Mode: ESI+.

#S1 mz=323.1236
205.0970; 4.8 "C11H13N2O2+" / 237.1231; 9.6 "C12H17N2O3+" / 238.1311; 5.8 "C12H18N2O3+•" / 255.0759; 3.1 / 273.0868; 6.4 "C14H13N2O4+" / 273.1239; 3.0 / 277.1185; 3.8 "C14H17N2O4+" / 287.1024; 16.9 "C15H15N2O4+" / 291.0973; 8.9 "C14H15N2O5+" / 291.1341; 5.4 / 305.1132; 25.0 "C15H17N2O5+" / 305.1497; 7.2 / 306.0984; 2.3 "C15H16NO6+" / 323.1238; 100.0 "precursor"
-> The ion is C15H19N2O6+. (p = 0.95). RT 2.6 min.

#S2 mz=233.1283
120.0810; 2.4 / 145.1008; 3.4 "C11H13+" / 173.0959; 2.7 "C12H13O+" / 187.1119; 2.4 / 189.1383; 2.6 "C12H17N2+" / 191.1062; 2.3 / 205.0966; 3.5 "C11H13N2O2+" / 215.0809; 4.2 / 215.1178; 63.1 "C13H15N2O+" / 220.8992; 6.7 / 220.9146; 2.6 / 220.9257; 3.0 / 220.9354; 2.8 / 233.1279; 100.0 "precursor"
-> The ion is C13H17N2O2+. (p = 0.96). RT 2.6 min.

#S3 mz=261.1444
84.0450; 27.1 "C4H6NO+" / 86.0969; 100.0 "C5H12N+" / 88.0398; 10.1 "C3H6NO2+" / 130.0499; 15.3 "C5H8NO3+" / 132.1019; 78.1 "C6H14NO2+" / 146.1176; 23.0 "C7H16NO2+" / 166.0863; 9.5 "C9H12NO2+" / 198.1126; 18.9 "C10H16NO3+" / 201.1230; 36.7 "C9H17N2O3+" / 220.9018; 15.6 / 243.1126; 90.4 / 244.1179; 17.0 / 244.1329; 8.7 / 261.1458; 42.6 "precursor"
-> C11H21N2O5+; most likely C11H20N2O5 as [M+H]+. No structure assigned. Likely class: Carboxylic acids and derivatives. (p = 0.90). RT 2.6 min.
Structure candidates for C11H20N2O5 [M+H]+, most likely first: 0.30 gamma-Glutamylleucine, CC(C)CC(NC(=O)CCC(N)C(=O)O)C(=O)O | 0.11 gamma-Glu-Ile, CCC(C)C(NC(=O)CCC(N)C(=O)O)C(=O)O | 0.59 something else

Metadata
Organism listed for the study: Synechococcus and Environmental
MS platform: Q-Exactive HF
Preparation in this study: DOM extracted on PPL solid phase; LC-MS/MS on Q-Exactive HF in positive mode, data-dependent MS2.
Method: Q-Exactive HF, positive mode, MS2
Dataset: InterLab DOM Comparison Lab 8 - Raw and mzML files
